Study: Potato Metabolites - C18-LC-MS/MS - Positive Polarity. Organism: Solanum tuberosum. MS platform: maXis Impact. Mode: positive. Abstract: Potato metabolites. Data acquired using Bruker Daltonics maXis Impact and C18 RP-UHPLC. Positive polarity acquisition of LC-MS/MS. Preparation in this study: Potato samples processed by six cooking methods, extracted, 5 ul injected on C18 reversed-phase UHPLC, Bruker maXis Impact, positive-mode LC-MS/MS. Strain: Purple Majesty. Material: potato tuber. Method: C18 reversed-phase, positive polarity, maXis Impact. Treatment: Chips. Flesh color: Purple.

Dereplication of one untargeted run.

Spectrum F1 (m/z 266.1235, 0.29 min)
249.1181, 113
248.1126, 999 (C10H18NO6+ (loss of H2O))
230.1017, 651 (C10H16NO5+ (loss of 2 H2O))
212.0922, 198 (C10H14NO4+ (loss of 3 H2O))
194.0804, 322 (C10H12NO3+ (loss of H8O4))
182.0807, 418 (C9H12NO3+ (loss of CH8O4))
170.0803, 87 (C8H12NO3+ (loss of C2H8O4))
166.0862, 104 (C9H12NO2+)
164.0705, 202 (C9H10NO2+)
144.0656, 102 (C6H10NO3+)
140.0689, 106
138.0550, 126 (C7H8NO2+)
128.0697, 413 (C6H10NO2+)
122.0702, 184
116.0704, 210 (C5H10NO2+)
110.0612, 113
109.0282, 83 (C6H5O2+)
100.0776, 103
98.0600, 772 (C5H8NO+)
97.0289, 253 (C5H5O2+)
87.0439, 121 (C4H7O2+)
86.0608, 117 (C4H8NO+)
-> C10H20NO7+; most likely C10H19NO7 as [M+H]+. No structure assigned. (p = 0.99).
Candidates for C10H19NO7 [M+H]+, with the chance of each: 1-[(3-carboxypropyl)amino]-1-deoxy-fructofuranose, O=C(O)CCCNCC1(O)OC(CO)C(O)C1O 0.11; other 0.89

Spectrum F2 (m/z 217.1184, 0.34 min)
217.1215, 74
200.1251, 82
200.1024, 69
199.1076, 180 (C9H15N2O3+ (loss of H2O))
198.1092, 75
181.0968, 79 (C9H13N2O2+ (loss of 2 H2O))
146.0768, 66
143.0574, 61
141.0643, 63
139.0878, 115
138.0523, 69
135.0906, 150 (C8H11N2+ (loss of CH6O4))
133.0751, 149 (C8H9N2+ (loss of CH8O4))
126.0917, 75 (C7H12NO+ (loss of C2H5NO3))
123.0900, 75
122.0828, 294 (C7H10N2+•)
121.0752, 113 (C7H9N2+ (loss of C2H8O4))
118.0669, 61
110.0791, 114
109.0753, 999 (C6H9N2+)
107.0602, 62 (C6H7N2+)
95.0612, 90 (C5H7N2+)
-> C9H17N2O4+; most likely C9H16N2O4 as [M+H]+. No structure assigned. (p = 0.93)

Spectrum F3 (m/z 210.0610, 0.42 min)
193.0954, 174
165.1000, 104
163.0850, 96
152.0891, 92
151.0877, 179
150.1089, 97
149.1062, 350
147.0602, 91
140.0075, 125
139.0022, 858
137.1071, 203
136.0960, 91
135.0906, 263
133.0758, 100
129.0170, 436 (C5H5O4+ (loss of CH7NO3))
122.0811, 95
122.0616, 101
121.0761, 193
111.0073, 999 (C5H3O3+ (loss of CH9NO4))
109.0768, 238
108.0675, 132
80.0516, 121
-> C6H12NO7+; most likely C6H8O7 as [M+NH4]+. No structure assigned. Class: Carboxylic acids and derivatives. (p = 0.95).
Candidates for C6H8O7 [M+NH4]+, with the chance of each: Citric acid, O=C(O)CC(O)(CC(=O)O)C(=O)O 0.42; other 0.58

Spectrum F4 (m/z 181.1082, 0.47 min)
181.1080, 999 (C8H13N4O+ (precursor))
165.1017, 35
165.0842, 44
164.0810, 318 (C8H10N3O+ (loss of NH3))
147.0548, 105
139.0605, 190 (C5H7N4O+ (loss of C3H6))
137.0699, 220 (C7H9N2O+ (loss of CH4N2))
136.0846, 219
136.0625, 232 (C7H8N2O+•)
135.0918, 35
135.0545, 135 (C7H7N2O+ (loss of CH6N2))
123.0631, 34
122.0589, 196
122.0341, 57 (C5H4N3O+ (loss of C3H9N))
121.0748, 95 (C7H9N2+ (loss of CH4N2O))
120.0667, 54
120.0451, 37 (C7H6NO+ (loss of CH7N3))
119.0597, 253 (C7H7N2+ (loss of CH6N2O))
112.0511, 43 (C4H6N3O+ (loss of C4H7N))
95.0588, 128
94.0646, 116 (C6H8N+ (loss of C2H5N3O))
92.0500, 38 (C6H6N+ (loss of C2H7N3O))
-> Tentative composition C8H13N4O+. (p = 0.84)

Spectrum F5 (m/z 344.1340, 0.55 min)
326.1227, 310 (C15H20NO7+ (loss of H2O))
308.1129, 482 (C15H18NO6+ (loss of 2 H2O))
280.1170, 999 (C14H18NO5+ (loss of CH2O2 + H2O))
265.0809, 319
262.1074, 171 (C14H16NO4+ (loss of CH6O4))
248.0564, 155 (C12H10NO5+ (loss of C3H12O3))
237.0872, 309
220.0604, 161
194.0796, 167 (C10H12NO3+)
192.0660, 150 (C10H10NO3+)
182.0802, 241 (C9H12NO3+)
165.0538, 565 (C9H9O3+)
160.0735, 139
148.0741, 607
147.0431, 366 (C9H7O2+)
136.0739, 541
130.0497, 596 (C5H8NO3+)
123.0441, 509 (C7H7O2+)
121.0644, 184 (C8H9O+)
119.0478, 255
112.0391, 188 (C5H6NO2+)
107.0486, 212 (C7H7O+)
-> C15H22NO8+; most likely C15H21NO8 as [M+H]+. No structure assigned. Class: Carboxylic acids and derivatives. (p = 0.97)

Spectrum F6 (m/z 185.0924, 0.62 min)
168.1113, 128
167.0818, 75 (C8H11N2O2+ (loss of H2O))
149.0706, 188 (C8H9N2O+ (loss of 2 H2O))
140.0693, 288 (C7H10NO2+ (loss of CH3NO))
135.0889, 63
132.0608, 53
131.0602, 95 (C8H7N2+ (loss of 3 H2O))
123.0912, 61 (C7H11N2+ (loss of CH2O3))
123.0567, 108
122.0826, 82
121.0754, 396 (C7H9N2+ (loss of CH2O2 + H2O))
120.0661, 72 (C4H10NO3+ (loss of C4H3N))
119.0598, 365 (C7H7N2+ (loss of CH6O3))
113.0795, 67
112.0753, 999 (C6H10NO+ (loss of C2H3NO2))
111.0574, 82
107.0602, 344 (C6H7N2+ (loss of C2H6O3))
106.0516, 82
95.0612, 160 (C5H7N2+ (loss of C3H6O3))
94.0652, 78 (C6H8N+ (loss of C2H5NO3))
94.0502, 80 (C2H8NO3+ (loss of C6H5N))
93.0448, 138 (C5H5N2+ (loss of C3H8O3))
-> C8H13N2O3+; most likely C8H12N2O3 as [M+H]+. No structure assigned. Class: Diazines. (p = 0.94).
Candidates for C8H12N2O3 [M+H]+, with the chance of each: 4-pyrazin-2-ylbutane-1,2,3-triol, OCC(O)C(O)Cc1cnccn1 0.49; 3-[3-(hydroxymethyl)pyrazin-2-yl]propane-1,2-diol, OCc1nccnc1CC(O)CO 0.04; other 0.47

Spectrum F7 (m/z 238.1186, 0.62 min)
238.1173, 98 (C11H16N3O3+ (precursor))
222.0947, 130
221.0920, 999 (C11H13N2O3+ (loss of NH3))
194.1353, 57
193.1328, 539
193.0970, 152 (C10H13N2O2+ (loss of CH3NO))
192.1033, 65
177.0997, 67
176.0896, 91
175.0865, 900 (C10H11N2O+ (loss of CH5NO2))
174.0902, 67
148.0942, 61
147.0911, 632 (C9H11N2+ (loss of C2H5NO3))
146.0842, 124 (C9H10N2+•)
135.0898, 61
135.0670, 182 (C8H9NO+•)
125.0468, 67
121.0772, 165
119.0581, 112
109.0749, 125 (C6H9N2+)
108.0669, 102 (C6H8N2+•)
93.0573, 60
-> Ion C11H16N3O3+; neutral C11H15N3O3, RDBE 6; structure open.

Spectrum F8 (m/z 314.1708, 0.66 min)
314.1706, 426 (C14H24N3O5+ (precursor))
298.1487, 148
297.1441, 999 (C14H21N2O5+ (loss of NH3))
296.1591, 120 (C14H22N3O4+ (loss of H2O))
295.1296, 69
279.1335, 169 (C14H19N2O4+ (loss of H2O + NH3))
255.1350, 89 (C12H19N2O4+ (loss of C2H5NO))
237.1235, 73 (C12H17N2O3+ (loss of C2H7NO2))
211.1066, 256 (C10H15N2O3+)
209.0553, 50
207.1106, 59
194.0985, 90
193.0965, 548 (C10H13N2O2+)
175.0897, 82
165.1026, 49 (C9H13N2O+)
151.0851, 282
135.0542, 98 (C7H7N2O+)
133.0765, 110 (C8H9N2+)
124.0754, 49 (C7H10NO+)
108.0687, 56
107.0627, 107
87.0431, 61 (C4H7O2+)
-> C14H24N3O5+; most likely C14H20N2O5 as [M+NH4]+. No structure assigned. (p = 0.84)

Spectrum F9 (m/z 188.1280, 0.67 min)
173.0925, 60
171.0892, 52
168.1128, 163
146.0821, 76 (C6H12NO3+ (loss of C3H6))
145.0761, 77
142.1226, 327 (C8H16NO+ (loss of CH2O2))
140.0703, 358 (C7H10NO2+ (loss of C2H8O))
124.1127, 128 (C8H14N+ (loss of CH2O2 + H2O))
122.0955, 138 (C8H12N+ (loss of CH6O3))
113.0788, 167
112.0751, 999 (C6H10NO+ (loss of C3H8O2))
109.0874, 88
108.0799, 100 (C7H10N+ (loss of C2H8O3))
101.0229, 82 (C4H5O3+ (loss of C5H13N))
100.0789, 72
98.0624, 80
97.0526, 87
96.0454, 63 (C5H6NO+ (loss of C4H12O2))
94.0648, 93 (C6H8N+ (loss of C3H10O3))
91.0528, 71
84.0807, 85 (C5H10N+)
84.0450, 51 (C4H6NO+)
-> C9H18NO3+; most likely C9H17NO3 as [M+H]+. No structure assigned. (p = 0.92)

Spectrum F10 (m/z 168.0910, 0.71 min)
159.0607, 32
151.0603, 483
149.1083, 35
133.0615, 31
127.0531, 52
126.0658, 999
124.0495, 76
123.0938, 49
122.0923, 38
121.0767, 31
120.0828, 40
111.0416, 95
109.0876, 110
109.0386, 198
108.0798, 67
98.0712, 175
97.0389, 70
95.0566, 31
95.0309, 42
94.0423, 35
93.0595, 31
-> No annotation.

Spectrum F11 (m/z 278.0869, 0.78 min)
261.1295, 146
243.1232, 233
231.1229, 120
230.1381, 138
215.1267, 158
213.1133, 135
201.1128, 232
196.0607, 649 (C9H10NO4+ (loss of CH6O4))
189.1120, 452
187.0932, 120
177.1015, 366
154.0488, 999 (C7H8NO3+)
149.1063, 507
147.0920, 200
139.0024, 579
129.0178, 192 (C5H5O4+)
126.0542, 180 (C6H8NO2+)
121.0760, 161
112.0393, 144 (C5H6NO2+)
111.0073, 614 (C5H3O3+)
87.0434, 130 (C4H7O2+)
86.0605, 732 (C4H8NO+)
-> C10H16NO8+; most likely C10H15NO8 as [M+H]+. No structure assigned. Class: Carboxylic acids and derivatives. (p = 0.99)

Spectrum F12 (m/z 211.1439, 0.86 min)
211.1440, 999 (C11H19N2O2+ (precursor))
209.1295, 73
194.1346, 92
193.1327, 510 (C11H17N2O+ (loss of H2O))
175.1232, 223 (C11H15N2+ (loss of 2 H2O))
167.0802, 155 (C8H11N2O2+ (loss of C3H8))
163.1224, 181 (C10H15N2+ (loss of CH4O2))
151.1197, 124
150.1145, 558 (C9H14N2+•)
149.1068, 519 (C9H13N2+ (loss of C2H6O2))
147.0903, 49
137.1035, 74
136.0993, 400 (C8H12N2+•)
135.0908, 281 (C8H11N2+ (loss of C3H8O2))
133.0748, 80 (C8H9N2+ (loss of C3H10O2))
132.0742, 52
123.0905, 152 (C7H11N2+ (loss of C4H8O2))
121.0754, 288 (C7H9N2+ (loss of C4H10O2))
109.0757, 366 (C6H9N2+)
108.0676, 114 (C6H8N2+•)
94.0652, 50 (C6H8N+)
93.0588, 66
-> Composition C11H19N2O2+; not identified further. (p = 0.99)

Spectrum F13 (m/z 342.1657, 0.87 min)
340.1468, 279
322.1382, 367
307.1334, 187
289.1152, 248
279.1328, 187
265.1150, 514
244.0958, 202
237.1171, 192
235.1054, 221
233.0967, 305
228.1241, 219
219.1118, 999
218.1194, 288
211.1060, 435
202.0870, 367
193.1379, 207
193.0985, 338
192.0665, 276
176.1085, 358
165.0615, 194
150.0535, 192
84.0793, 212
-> No confident match or formula.

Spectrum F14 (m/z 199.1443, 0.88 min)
199.1437, 232 (C10H19N2O2+ (precursor))
182.1367, 130
181.1338, 879 (C10H17N2O+ (loss of H2O))
166.1088, 136 (C9H14N2O+•)
165.1014, 257 (C9H13N2O+ (loss of CH6O))
163.1227, 258 (C10H15N2+ (loss of 2 H2O))
151.1230, 112 (C9H15N2+ (loss of CH4O2))
150.1140, 76
148.0982, 213 (C9H12N2+•)
147.0910, 275 (C9H11N2+ (loss of CH8O2))
139.0855, 127 (C7H11N2O+ (loss of C3H8O))
138.1114, 61
137.1073, 366 (C8H13N2+ (loss of C2H6O2))
125.1027, 138
124.0992, 999
123.0912, 624 (C7H11N2+ (loss of C3H8O2))
122.0826, 100 (C7H10N2+•)
121.0762, 146 (C7H9N2+ (loss of C3H10O2))
110.0819, 77
109.0759, 492 (C6H9N2+ (loss of C4H10O2))
104.0496, 64 (C7H6N+ (loss of C3H13NO2))
94.0652, 138 (C6H8N+)
-> Composition C10H19N2O2+; not identified further. (p = 0.99)

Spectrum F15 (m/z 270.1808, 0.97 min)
253.1546, 209 (C13H21N2O3+ (loss of NH3))
235.1438, 149 (C13H19N2O2+ (loss of H2O + NH3))
217.1331, 234 (C13H17N2O+ (loss of 2 H2O + NH3))
189.1394, 104 (C12H17N2+ (loss of CH7NO3))
187.1237, 273 (C12H15N2+ (loss of CH9NO3))
179.1169, 103 (C10H15N2O+ (loss of C3H9NO2))
176.1302, 111 (C11H16N2+•)
175.1232, 124 (C11H15N2+ (loss of C2H9NO3))
166.0481, 158
164.1256, 138
163.1225, 999 (C10H15N2+)
161.1048, 99
149.1058, 107
147.0889, 144
146.0827, 127 (C9H10N2+•)
145.0748, 106 (C9H9N2+)
139.1215, 138
135.0900, 109
133.0738, 117
123.0919, 114 (C7H11N2+)
121.0732, 160
119.0597, 120 (C7H7N2+)
-> Formula C13H23N3O3 ([M+H]+), rings plus double bonds: 4. No structure assigned.

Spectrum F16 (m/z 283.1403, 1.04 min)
281.1512, 84
265.1284, 105 (C12H17N4O3+ (loss of H2O))
206.0825, 162 (C11H12NO3+ (loss of CH7N3O))
205.0980, 99 (C11H13N2O2+ (loss of CH6N2O2))
204.1115, 88 (C11H14N3O+ (loss of CH5NO3))
178.0855, 117 (C10H12NO2+)
176.1176, 91 (C10H14N3+)
162.0910, 443 (C10H12NO+)
161.1070, 123 (C10H13N2+)
160.0731, 142
144.0797, 114 (C10H10N+)
135.0947, 162
134.0961, 999 (C9H12N+)
134.0581, 85
132.0803, 304 (C9H10N+)
120.0807, 86 (C8H10N+)
119.0723, 153 (C8H9N+•)
118.0655, 152 (C8H8N+)
117.0692, 92 (C9H9+)
108.0438, 126 (C6H6NO+)
106.0633, 123
94.0646, 146 (C6H8N+)
-> C12H19N4O4+; most likely C12H18N4O4 as [M+H]+. No structure assigned. Class: Carboxylic acids and derivatives. (p = 0.92)

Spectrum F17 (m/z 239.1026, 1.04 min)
239.1024, 655 (C11H15N2O4+ (precursor))
222.0971, 142
221.0929, 487 (C11H13N2O3+ (loss of H2O))
203.1202, 100
201.1019, 119
194.0954, 139
193.0969, 999 (C10H13N2O2+ (loss of CH2O2))
192.0637, 107
175.0852, 576 (C10H11N2O+ (loss of CH2O2 + H2O))
167.0904, 98
149.1066, 111 (C9H13N2+ (loss of C2H2O4))
147.0900, 729
137.0597, 251 (C8H9O2+)
135.0918, 209 (C8H11N2+)
133.0748, 213 (C8H9N2+)
132.0660, 100 (C5H10NO3+)
125.0461, 296 (C6H7NO2+•)
121.0772, 154 (C7H9N2+)
120.0780, 117
109.0749, 303 (C6H9N2+)
108.0677, 444 (C6H8N2+•)
93.0585, 152
-> Composition C11H15N2O4+; not identified further. Class: Carboxylic acids and derivatives. (p = 1.00)

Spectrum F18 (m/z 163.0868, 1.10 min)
147.0895, 85
146.0781, 86
145.0757, 999 (C9H9N2+ (loss of H2O))
143.0584, 109
137.1060, 77
133.0798, 46
130.0527, 204 (C8H6N2+•)
129.0456, 120 (C8H5N2+ (loss of CH6O))
128.0494, 157 (C9H6N+ (loss of H2O + NH3))
122.0829, 134 (C7H10N2+•)
120.0639, 72
119.0590, 171
118.0642, 407 (C8H8N+ (loss of CH3NO))
117.0566, 123 (C8H7N+•)
116.0491, 69 (C8H6N+ (loss of CH5NO))
113.9656, 45
105.0447, 220 (C6H5N2+ (loss of C3H6O))
104.0500, 162 (C7H6N+ (loss of C2H5NO))
103.0433, 63
93.0583, 71
91.0525, 157
90.0485, 45
-> Composition C9H11N2O+; not identified further. (p = 0.99)

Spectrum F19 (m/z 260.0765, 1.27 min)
244.1337, 284
214.0713, 268 (C9H12NO5+ (loss of CH2O2))
206.0443, 374 (C10H8NO4+ (loss of 3 H2O))
196.0596, 936 (C9H10NO4+ (loss of CH2O2 + H2O))
193.1350, 236
185.0733, 249
182.0433, 387 (C8H8NO4+ (loss of C2H6O3))
179.0547, 270
178.0488, 559 (C9H8NO3+ (loss of CH6O4))
168.0666, 540 (C8H10NO3+ (loss of C2H4O4))
168.0300, 824 (C7H6NO4+ (loss of C3H8O3))
154.0497, 999 (C7H8NO3+)
152.0695, 872 (C8H10NO2+)
150.0189, 315 (C7H4NO3+)
149.1049, 281
127.0575, 223
126.0544, 400 (C6H8NO2+)
124.0402, 323 (C6H6NO2+)
112.0756, 323 (C6H10NO+)
111.0085, 268 (C5H3O3+)
95.0602, 416
86.0622, 321
-> Tentative composition C10H14NO7+. (p = 0.88)

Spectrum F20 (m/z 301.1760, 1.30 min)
301.1761, 999 (C14H25N2O5+ (precursor))
283.1641, 277 (C14H23N2O4+ (loss of H2O))
265.1550, 109 (C14H21N2O3+ (loss of 2 H2O))
253.1543, 143 (C13H21N2O3+ (loss of CH4O2))
239.1395, 62 (C12H19N2O3+ (loss of C2H6O2))
237.1597, 57 (C13H21N2O2+ (loss of CH2O2 + H2O))
224.1479, 70
223.1441, 419 (C12H19N2O2+ (loss of C2H6O3))
215.1386, 157 (C10H19N2O3+ (loss of C4H6O2))
210.1375, 65 (C11H18N2O2+•)
209.1277, 157 (C11H17N2O2+ (loss of C3H8O3))
197.1274, 181 (C10H17N2O2+)
179.1174, 270 (C10H15N2O+)
167.1172, 151 (C9H15N2O+)
153.0998, 77
151.1211, 156
139.0370, 69
138.1099, 68
137.1064, 451 (C8H13N2+)
123.0914, 162 (C7H11N2+)
122.0824, 62
87.0439, 70 (C4H7O2+)
-> C14H25N2O5+ fits the precursor and fragments; [M+H]+ of C14H24N2O5. Structure not assigned.

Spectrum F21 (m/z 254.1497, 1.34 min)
254.1505, 193 (C12H20N3O3+ (precursor))
252.1288, 140
238.1231, 264
237.1234, 965 (C12H17N2O3+ (loss of NH3))
206.1126, 130
196.0946, 162
195.1127, 196 (C10H15N2O2+ (loss of C2H5NO))
192.1045, 139
166.0994, 141 (C10H14O2+•)
161.0723, 132
152.1008, 112
152.0925, 109
151.0853, 999 (C8H11N2O+)
149.1071, 117 (C9H13N2+)
136.0766, 122 (C8H10NO+)
134.0602, 145 (C8H8NO+)
130.0521, 112 (C8H6N2+•)
127.0383, 203 (C6H7O3+)
123.0893, 139
110.0801, 114
109.0758, 518 (C6H9N2+)
82.0660, 256 (C5H8N+)
-> Composition C12H20N3O3+; not identified further. (p = 0.94)

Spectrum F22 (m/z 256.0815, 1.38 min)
239.1717, 459
238.0741, 522
237.1214, 425
196.0604, 506 (C9H10NO4+ (loss of C2H4O2))
194.0456, 603 (C9H8NO4+ (loss of C2H6O2))
193.1335, 366
192.0652, 414 (C10H10NO3+ (loss of CH2O2 + H2O))
181.1328, 780
168.0645, 678 (C8H10NO3+ (loss of C3H4O3))
164.0693, 999 (C9H10NO2+ (loss of C2H4O4))
163.1236, 402
151.0854, 538
150.0540, 970 (C8H8NO2+)
149.1065, 509
140.0706, 463 (C7H10NO2+)
136.0751, 409 (C8H10NO+)
134.0560, 448
126.0542, 423 (C6H8NO2+)
122.0594, 411 (C7H8NO+)
120.0424, 387
108.0438, 470 (C6H6NO+)
106.0635, 497
-> Composition C11H14NO6+; not identified further. (p = 0.93)

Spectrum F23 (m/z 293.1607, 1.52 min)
293.1602, 402 (C14H21N4O3+ (precursor))
275.1518, 263 (C14H19N4O2+ (loss of H2O))
257.1393, 418 (C14H17N4O+ (loss of 2 H2O))
245.1401, 175 (C13H17N4O+ (loss of CH4O2))
239.1279, 237 (C14H15N4+ (loss of 3 H2O))
231.1219, 139
229.1450, 229 (C13H17N4+ (loss of CH2O2 + H2O))
228.1333, 115
227.1284, 346 (C13H15N4+ (loss of CH6O3))
215.1300, 523 (C12H15N4+ (loss of C2H6O3))
204.1299, 176
203.1285, 999 (C11H15N4+ (loss of C3H6O3))
202.1212, 166
177.1013, 144 (C10H13N2O+)
175.0857, 120 (C10H11N2O+)
163.0852, 137 (C9H11N2O+)
149.1057, 135
148.0991, 138 (C9H12N2+•)
147.0905, 226 (C9H11N2+)
135.0924, 192 (C8H11N2+)
123.0903, 114
122.0823, 151 (C4H12NO3+)
-> C14H21N4O3+; most likely C14H20N4O3 as [M+H]+. No structure assigned. (p = 0.94)

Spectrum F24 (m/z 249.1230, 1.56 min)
249.1242, 835 (C13H17N2O3+ (precursor))
213.1045, 220
203.1204, 249
189.0996, 323
187.0983, 202 (C12H13NO+•)
182.1029, 247
177.0999, 204
175.1190, 270
172.0977, 337 (C8H14NO3+ (loss of C5H3N))
164.1249, 202
163.1231, 512 (C10H15N2+ (loss of C3H2O3))
163.0864, 999 (C9H11N2O+ (loss of C4H6O2))
161.1053, 543
160.0982, 838 (C10H12N2+•)
158.0878, 240
150.1194, 209
147.0897, 649
146.0822, 772 (C6H12NO3+)
145.0764, 456 (C9H9N2+)
134.0807, 281 (C5H12NO3+)
133.0738, 249
111.0447, 270 (C6H7O2+)
-> Tentative composition C13H17N2O3+. (p = 0.84)

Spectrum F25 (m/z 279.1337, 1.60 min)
279.1322, 674 (C14H19N2O4+ (precursor))
265.1237, 172
263.1396, 218
205.1328, 99 (C12H17N2O+ (loss of C2H2O3))
203.1212, 105
203.0854, 99
201.1017, 101 (C12H13N2O+ (loss of C2H6O3))
195.1120, 151 (C10H15N2O2+ (loss of C4H4O2))
193.0964, 451 (C10H13N2O2+ (loss of C4H6O2))
193.0133, 253
192.1146, 103 (C12H16O2+•)
191.1530, 116 (C12H19N2+ (loss of C2O4))
188.1191, 118 (C13H16O+•)
177.1013, 174 (C10H13N2O+)
175.0856, 999 (C10H11N2O+)
173.1090, 116
161.0704, 120 (C9H9N2O+)
149.1066, 362 (C9H13N2+)
148.0985, 107 (C9H12N2+•)
147.0881, 132
134.0828, 156 (C8H10N2+•)
133.0750, 529 (C8H9N2+)
-> Tentative composition C14H19N2O4+. (p = 0.69)
